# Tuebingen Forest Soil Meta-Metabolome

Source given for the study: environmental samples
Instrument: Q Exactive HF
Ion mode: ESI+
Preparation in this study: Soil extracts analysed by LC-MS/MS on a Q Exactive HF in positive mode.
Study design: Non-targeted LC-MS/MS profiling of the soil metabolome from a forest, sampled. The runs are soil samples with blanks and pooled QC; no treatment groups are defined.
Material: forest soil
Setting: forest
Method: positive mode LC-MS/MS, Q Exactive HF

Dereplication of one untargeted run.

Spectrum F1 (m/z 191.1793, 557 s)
# 20-100%
69.0705 [C5H9+], 93.0703 [C7H9+ (loss of C7H14)], 95.0859 [C7H11+ (loss of C7H12)], 107.0858 [C8H11+ (loss of C6H12)], 109.1015 [C8H13+ (loss of C6H10)], 121.1014, 135.1169, 149.1325 [C11H17+ (loss of C3H6)], 191.1793 [C14H23+ (precursor)]
# 5-20%
55.0549 [C4H7+], 81.0704 [C6H9+], 83.0861 [C6H11+], 135.0444, 147.1172 [C11H15+ (loss of C3H8)]
What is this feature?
Composition C14H23+; not identified further.

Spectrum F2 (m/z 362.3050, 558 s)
# 20-100%
74.0970
# 5-20%
57.0705 [C4H9+]
Which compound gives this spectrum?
Composition C23H40NO2+; not identified further.

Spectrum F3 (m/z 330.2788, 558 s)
# 20-100%
81.0703 [C6H9+], 95.0859 [C7H11+], 107.0856 [C8H11+], 109.1014 [C8H13+], 119.0856 [C9H11+], 121.1013, 123.1170 [C9H15+], 133.1011, 147.1167 [C11H15+], 149.1324 [C11H17+], 161.1324 [C12H17+], 163.1480 [C12H19+], 271.2414 [C20H31+ (loss of C2H5NO)], 330.2782 [C22H36NO+ (precursor)]
What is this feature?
Composition C22H36NO+; not identified further.

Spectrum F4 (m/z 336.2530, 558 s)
# 20-100%
109.1014 [C8H13+], 123.1169 [C9H15+], 125.0962 [C8H13O+], 255.2104 [C19H27+ (loss of CH7NO3)], 301.2157 [C20H29O2+ (loss of H2O + NH3)], 302.2191
# 5-20%
133.1012, 135.1168, 147.1167 [C11H15+], 151.1116 [C10H15O+], 173.1324 [C13H17+], 193.1222 [C12H17O2+], 256.2140, 273.2210
What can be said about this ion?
Level 3: related to the [M+NH4]+ ion of 6-acetyloxy-7-ethenyl-1,4a,7-trimethyl-3,4,4b,5,6,8,10,10a-octahydro-2H-phenanthrene-1-carboxylic acid, C=CC1(C)CC2=CCC3C(C)(C(=O)O)CCCC3(C)C2CC1OC(C)=O, with -C2H2O (-42.0106 Da). Ion C20H34NO3+, neutral C20H30O3. The formula is firmer than the structure.

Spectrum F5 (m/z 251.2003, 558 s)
# 20-100%
95.0859 [C7H11+], 109.1014 [C8H13+], 191.1792 [C14H23+ (loss of C2H4O2)]
# 5-20%
81.0704 [C6H9+], 107.0858 [C8H11+], 121.1013, 123.1169 [C9H15+], 135.1168, 137.1325 [C10H17+], 189.1637 [C14H21+ (loss of C2H6O2)], 192.1828, 215.1793 [C16H23+ (loss of 2 H2O)], 233.1898 [C16H25O+ (loss of H2O)], 251.2009 [C16H27O2+ (precursor)]
Which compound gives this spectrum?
C16H27O2+; most likely C16H26O2 as [M+H]+. No structure assigned.
Structure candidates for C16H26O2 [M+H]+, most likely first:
- Sclareolide, CC1(C)CCCC2(C)C1CCC1(C)OC(=O)CC12: 0.38
- CC1CCC2C(C)(C)CCCC23CC(=O)OC13C: 0.04
- CC1CC2C(C)(C)CCCC2(C)C2CC(=O)OC12: 0.04
- CC1CCCC2(C)C1CCC(C)C21CCC(=O)O1: 0.03
- other: 0.51

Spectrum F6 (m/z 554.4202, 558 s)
# 20-100%
74.0970
# 5-20%
57.0706 [C4H9+]
# 0-5%
75.1003, 89.0601
Identity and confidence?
Composition C35H56NO4+; not identified further.

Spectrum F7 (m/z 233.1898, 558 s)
# 20-100%
73.0290, 95.0859 [C7H11+], 107.0858 [C8H11+], 109.1014 [C8H13+], 119.0857 [C9H11+], 121.1012, 133.1011, 159.1168 [C12H15+ (loss of C4H10O)], 173.1324 [C13H17+ (loss of C3H8O)], 175.1479 [C13H19+ (loss of C3H6O)], 189.1637 [C14H21+ (loss of C2H4O)], 191.1793 [C14H23+ (loss of C2H2O)], 215.1793 [C16H23+ (loss of H2O)], 233.1900 [C16H25O+ (precursor)]
What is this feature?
Composition C16H25O+; not identified further.

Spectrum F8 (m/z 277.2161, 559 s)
# 20-100%
57.0705 [C4H9+], 67.0548 [C5H7+], 69.0704 [C5H9+], 79.0547 [C6H7+], 81.0704 [C6H9+], 93.0703 [C7H9+], 95.0859 [C7H11+], 107.0859 [C8H11+], 109.1015 [C8H13+], 121.1014, 135.1169, 149.1322 [C11H17+], 235.1695 [C15H23O2+ (loss of C3H6)], 277.2156 [C18H29O2+ (precursor)]
What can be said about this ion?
Composition C18H29O2+; not identified further.

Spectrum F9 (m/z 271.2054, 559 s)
# 20-100%
109.1014 [C8H13+], 147.0804 [C10H11O+], 149.0961 [C10H13O+], 271.2052 [C19H27O+ (precursor)]
# 5-20%
81.0705 [C6H9+], 85.0652 [C5H9O+], 95.0859 [C7H11+], 121.1012, 123.1171 [C9H15+], 133.1015, 147.1167 [C11H15+], 150.0995, 175.1118 [C12H15O+ (loss of C7H12)], 189.1271 [C13H17O+ (loss of C6H10)]
What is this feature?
Composition C19H27O+; not identified further.

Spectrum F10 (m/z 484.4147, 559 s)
# 20-100%
60.0451 [C2H6NO+], 69.0704 [C5H9+], 74.0970 [C4H12N+], 81.0705 [C6H9+], 95.0859 [C7H11+], 107.0858 [C8H11+], 109.1015 [C8H13+], 119.0855 [C9H11+], 121.1013, 133.1010, 135.1169, 484.4147 [C32H54NO2+ (precursor)]
# 5-20%
93.0704 [C7H9+], 251.1426 [C18H19O+]
Identity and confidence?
Composition C32H54NO2+; not identified further.

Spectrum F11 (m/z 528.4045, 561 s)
# 20-100%
74.0970
# 5-20%
57.0706 [C4H9+], 81.0702 [C6H9+], 95.0859 [C7H11+], 107.0857 [C8H11+], 109.1013 [C8H13+], 113.0965 [C7H13O+], 121.1015, 133.1012, 147.1167 [C11H15+], 149.0963 [C10H13O+], 173.1326 [C13H17+], 217.1504, 419.3309 [C30H43O+]
Annotation?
Composition C33H54NO4+; not identified further.

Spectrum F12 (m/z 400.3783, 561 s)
# 20-100%
88.0761 [C4H10NO+], 338.3412 [C22H44NO+ (loss of C2H6O2)], 400.3780 [C24H50NO3+ (precursor)]
# 5-20%
55.0549 [C4H7+], 69.0705 [C5H9+], 70.0657 [C4H8N+], 74.0970 [C4H12N+], 81.0704 [C6H9+], 83.0859 [C6H11+], 95.0861 [C7H11+], 102.0917 [C5H12NO+], 283.2627 [C18H35O2+], 294.3157 [C20H40N+], 339.3451
Identity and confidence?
Composition C24H50NO3+; not identified further.
Structure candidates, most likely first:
- CCCCCCCCC=CCCCCCCCCN(CCO)CCOCCO as [M+H]+: 0.34
- tris(2-hydroxyethyl)-[(Z)-octadec-9-enyl]azanium, CCCCCCCCC=CCCCCCCCC[N+](CCO)(CCO)CCO as [M]+: 0.04
- other: 0.62

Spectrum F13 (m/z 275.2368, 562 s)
# 20-100%
109.1014 [C8H13+], 123.1170 [C9H15+], 257.2260 [C19H29+ (loss of H2O)], 275.2367 [C19H31O+ (precursor)]
# 5-20%
81.0704 [C6H9+], 93.0703 [C7H9+], 95.0859 [C7H11+], 107.0858 [C8H11+], 121.1014, 133.1012, 135.1169, 137.0960 [C9H13O+], 137.1324 [C10H17+], 161.1322 [C12H17+]
Annotation?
Composition C19H31O+; not identified further.

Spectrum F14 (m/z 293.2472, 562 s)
# 20-100%
69.0705 [C5H9+], 81.0704 [C6H9+], 93.0703 [C7H9+], 95.0859 [C7H11+], 107.0857 [C8H11+], 109.1014 [C8H13+], 121.1013, 123.1169 [C9H15+], 133.1013, 137.0959 [C9H13O+], 137.1326 [C10H17+], 149.1324 [C11H17+], 257.2261 [C19H29+ (loss of 2 H2O)], 275.2368 [C19H31O+ (loss of H2O)]
Identity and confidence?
C19H33O2+; most likely C19H32O2 as [M+H]+. No structure assigned.
Structure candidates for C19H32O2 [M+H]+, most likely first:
- CC1(C)CCCC2(C)C1CCC1(O)CC(=CCO)CCC12: 0.07
- CCC1(C)CCC2=C(O1)C(O)CC1C(C)(C)CCCC21C: 0.04
- Androstane-3,17-diol, CC12CCC3C(CCC4CC(O)CCC43C)C1CCC2O: 0.03
- other: 0.86

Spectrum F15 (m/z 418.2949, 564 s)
# 20-100%
74.0970, 191.1794 [C14H23+]
# 5-20%
57.0706 [C4H9+], 71.0861 [C5H11+], 289.2524 [C20H33O+]
# 0-5%
95.0861 [C7H11+], 149.0236 [C8H5O3+]
Identity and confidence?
Composition C25H40NO4+; not identified further. Class: Prenol lipids.

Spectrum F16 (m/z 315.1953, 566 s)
# 20-100%
149.0961 [C10H13O+], 171.0805 [C12H11O+], 175.1118 [C12H15O+], 187.1120 [C13H15O+], 213.1273 [C15H17O+], 227.1430 [C16H19O+ (loss of C4H8O2)], 269.1898 [C19H25O+ (loss of CH2O2)], 270.1934, 315.1951 [C20H27O3+ (precursor)]
# 5-20%
95.0860 [C7H11+], 147.0806 [C10H11O+], 189.1276 [C13H17O+], 199.1120 [C14H15O+], 228.1463
Annotation?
Composition C20H27O3+; not identified further.

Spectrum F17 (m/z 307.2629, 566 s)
# 20-100%
81.0704 [C6H9+], 95.0859 [C7H11+], 107.0859 [C8H11+], 109.1015 [C8H13+], 121.1014, 123.1171 [C9H15+], 135.1169, 149.1325 [C11H17+], 163.1481 [C12H19+], 191.1793 [C14H23+], 201.1638, 215.1793, 271.2417 [C20H31+ (loss of 2 H2O)], 272.2457
What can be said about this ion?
C20H35O2+; most likely C20H34O2 as [M+H]+. No structure assigned.

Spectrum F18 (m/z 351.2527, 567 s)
# 20-100%
74.0970, 81.0704 [C6H9+], 83.0859 [C6H11+], 95.0860 [C7H11+], 107.0857 [C8H11+], 109.1015 [C8H13+], 121.1013, 123.1170 [C9H15+], 135.1169, 149.1323 [C11H17+], 245.2257 [C18H29+], 273.2210 [C19H29O+ (loss of C2H6O3)], 291.2315 [C19H31O2+ (loss of C2H4O2)], 292.2346
Which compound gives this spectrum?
C21H35O4+; most likely C21H34O4 as [M+H]+. No structure assigned. Class: Prenol lipids.

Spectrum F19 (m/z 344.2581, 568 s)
# 20-100%
163.1117 [C11H15O+], 285.2209 [C20H29O+ (loss of C2H5NO)], 286.2244
# 5-20%
164.1152, 191.1793 [C14H23+]
What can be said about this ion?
Composition C22H34NO2+; not identified further.

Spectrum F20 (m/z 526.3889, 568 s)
# 20-100%
74.0970 [C4H12N+], 95.0860 [C7H11+], 107.0858 [C8H11+], 109.1015 [C8H13+], 119.0857 [C9H11+], 121.1014, 133.1012, 135.1168, 145.1012 [C11H13+], 147.1168 [C11H15+], 159.1168 [C12H15+], 173.1326 [C13H17+], 185.1325 [C14H17+], 187.1482 [C14H19+]
Best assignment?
Composition C33H52NO4+; not identified further.

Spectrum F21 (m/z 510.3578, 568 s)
# 20-100%
74.0970 [C4H12N+], 93.0703 [C7H9+], 107.0858 [C8H11+], 135.1168
# 5-20%
79.0548 [C6H7+], 95.0859 [C7H11+], 109.1012 [C8H13+], 133.1010, 136.1201, 175.1480 [C13H19+], 211.1479 [C16H19+], 253.1950 [C19H25+], 299.2006 [C20H27O2+]
# 0-5%
419.3299
Which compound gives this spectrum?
Tentative composition C32H48NO4+. Another ion of the same compound would help confirm this.

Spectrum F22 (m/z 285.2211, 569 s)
# 20-100%
119.0856 [C9H11+], 137.1324 [C10H17+], 163.1116 [C11H15O+], 285.2201 [C20H29O+ (precursor)]
# 5-20%
81.0703 [C6H9+], 95.0859 [C7H11+], 105.0702 [C8H9+], 107.0857 [C8H11+], 109.1014 [C8H13+], 121.1013, 123.1169 [C9H15+], 164.1149, 191.1063, 269.2256
Best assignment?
Composition C20H29O+; not identified further. Class: Prenol lipids.

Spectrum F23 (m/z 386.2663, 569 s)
# 20-100%
327.2293 [C20H32NaO2+ (loss of C2H5NO)], 386.2663 [C22H37NNaO3+ (precursor)]
# 5-20%
328.2325
# 0-5%
74.0970 [C4H12N+], 82.0269 [C2H5NNaO+], 191.1794 [C14H23+], 368.2563 [C22H35NNaO2+ (loss of H2O)]
What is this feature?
Composition C22H37NNaO3+; not identified further. Another ion of the same compound would help confirm this.

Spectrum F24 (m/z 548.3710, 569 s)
# 20-100%
74.0970 [C4H12N+], 548.3725 [C33H51NNaO4+ (precursor)]
# 5-20%
57.0705 [C4H9+], 73.0654 [C4H9O+], 135.1173
# 0-5%
75.1003, 81.0705 [C6H9+], 95.0861 [C7H11+], 109.1017 [C8H13+], 121.1013, 133.1014, 147.1170 [C11H15+]
What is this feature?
Composition C33H51NNaO4+; not identified further. Another ion of the same compound would help confirm this.

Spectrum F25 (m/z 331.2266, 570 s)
# 20-100%
57.0705 [C4H9+], 93.0704 [C7H9+], 95.0861 [C7H11+], 107.0858 [C8H11+], 109.1015 [C8H13+], 149.0960 [C10H13O+], 161.1326 [C12H17+], 163.1118 [C11H15O+], 189.1273 [C13H17O+], 197.1325 [C15H17+], 215.1431 [C15H19O+], 253.1949 [C19H25+ (loss of C2H6O3)], 271.2052 [C19H27O+ (loss of C2H4O2)], 331.2273 [C21H31O3+ (precursor)]
What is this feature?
C21H31O3+; most likely C21H30O3 as [M+H]+. No structure assigned.
Structure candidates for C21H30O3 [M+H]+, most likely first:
- COC(=O)C1(C)CCCC2(C)C3CC4C(=O)CC3(C=C4C)CCC12: 0.06
- C=CC1(C)CCC2=C(CCC3C(C)(C(=O)OC)CCCC23C)C1=O: 0.04
- other: 0.90

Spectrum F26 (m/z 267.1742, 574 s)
# 20-100%
83.0861 [C6H11+], 155.0855 [C12H11+], 173.1325 [C13H17+ (loss of C6H6O)], 185.1325 [C14H17+ (loss of C5H6O)], 197.1325 [C15H17+ (loss of C4H6O)], 211.1119 [C15H15O+ (loss of C4H8)], 225.1265, 225.1632 [C17H21+ (loss of C2H2O)], 267.1735 [C19H23O+ (precursor)]
# 5-20%
55.0549 [C4H7+], 169.1010 [C13H13+ (loss of C6H10O)], 198.1358, 211.1472, 213.1635 [C16H21+ (loss of C3H2O)]
What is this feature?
Composition C19H23O+; not identified further.

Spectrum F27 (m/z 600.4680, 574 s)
# 20-100%
57.0706 [C4H9+], 71.0861 [C5H11+], 74.0970, 89.0602 [C4H9O2+], 133.0860
# 5-20%
73.0654 [C4H9O+], 85.1017 [C6H13+], 87.0445 [C4H7O2+], 177.1121 [C8H17O4+]
# 0-5%
90.0635
Which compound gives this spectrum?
Composition C30H66NO10+; not identified further. Class: Organooxygen compounds.

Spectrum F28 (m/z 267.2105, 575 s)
# 20-100%
83.0860 [C6H11+], 155.0854 [C12H11+], 173.1322 [C13H17+ (loss of C7H10)], 185.1324 [C14H17+ (loss of C6H10)], 197.1323 [C15H17+ (loss of C5H10)], 225.1636 [C17H21+ (loss of C3H6)]
# 5-20%
55.0549 [C4H7+], 156.0885, 159.1166 [C12H15+], 169.1014 [C13H13+ (loss of C7H14)], 171.1165 [C13H15+ (loss of C7H12)], 198.1356, 199.1480 [C15H19+ (loss of C5H8)], 213.1636 [C16H21+ (loss of C4H6)]
Which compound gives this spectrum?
Composition C20H27+; not identified further.
Structure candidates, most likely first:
- CC(C)=CCCc1c(C)ccc2cc(C(C)C)ccc12 as [M+H]+ (in silico): 0.08
- 7-Dehydroabietanone, CC(C)c1ccc2c(c1)C(=O)CC1C(C)(C)CCCC21C as [M+H-H2O]+: 0.04
- other: 0.88

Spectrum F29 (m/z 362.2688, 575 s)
# 20-100%
74.0969, 89.0601, 133.0860, 191.1792 [C14H23+]
# 5-20%
69.0704 [C5H9+], 81.0704 [C6H9+], 95.0859 [C7H11+], 107.0857 [C8H11+], 109.1013 [C8H13+], 121.1013, 135.1167, 149.1320 [C11H17+], 192.1831, 195.1223
Best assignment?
Composition C22H36NO3+; not identified further.

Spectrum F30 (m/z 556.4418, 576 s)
# 20-100%
57.0705 [C4H9+], 71.0861 [C5H11+], 74.0970, 89.0601 [C4H9O2+], 133.0859
# 5-20%
73.0654 [C4H9O+], 85.1017 [C6H13+], 177.1120 [C8H17O4+]
# 0-5%
87.0445 [C4H7O2+], 90.0634
Identity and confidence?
Composition C28H62NO9+; not identified further. Class: Organooxygen compounds.

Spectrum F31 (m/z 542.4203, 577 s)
# 20-100%
74.0970, 488.2772
# 5-20%
57.0706 [C4H9+], 374.2846, 489.2807
# 0-5%
216.7973, 430.3467 [C31H44N+]
Annotation?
Composition C34H56NO4+; not identified further.

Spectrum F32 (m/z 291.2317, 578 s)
# 20-100%
191.1792 [C14H23+]
# 5-20%
85.0289 [C4H5O2+], 95.0859 [C7H11+], 107.0858 [C8H11+], 109.1014 [C8H13+], 121.1013, 135.1168, 137.1324 [C10H17+], 149.1324 [C11H17+], 192.1827, 291.2318 [C19H31O2+ (precursor)]
# 0-5%
81.0704 [C6H9+]
What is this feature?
Composition C19H31O2+; not identified further.
Structure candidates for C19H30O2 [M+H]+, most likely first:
- C=C1CCC2C(C)(C)CCCC2(C)C1CC(=O)C=COC: 0.10
- other: 0.90

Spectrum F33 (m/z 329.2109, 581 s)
# 20-100%
109.1015 [C8H13+], 147.0805 [C10H11O+], 149.0961 [C10H13O+], 187.1118 [C13H15O+], 271.2055 [C19H27O+ (loss of C2H2O2)]
# 5-20%
91.0548 [C7H7+], 150.0995, 188.1151, 189.1279 [C13H17O+], 213.1275 [C15H17O+], 227.1429 [C16H19O+], 229.1587 [C16H21O+], 269.1901 [C19H25O+ (loss of C2H4O2)], 272.2090
Identity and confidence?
C21H29O3+; most likely C21H28O3 as [M+H]+. No structure assigned. Class: Prenol lipids.
Structure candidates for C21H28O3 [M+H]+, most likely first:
- methyl 7-oxodehydroabietate, COC(=O)C1(C)CCCC2(C)c3ccc(C(C)C)cc3C(=O)CC12: 0.10
- Triptohairic acid, COc1cc2c(cc1C(C)C)CCC1C(C)=C(C(=O)O)CCC21C: 0.03
- other: 0.87
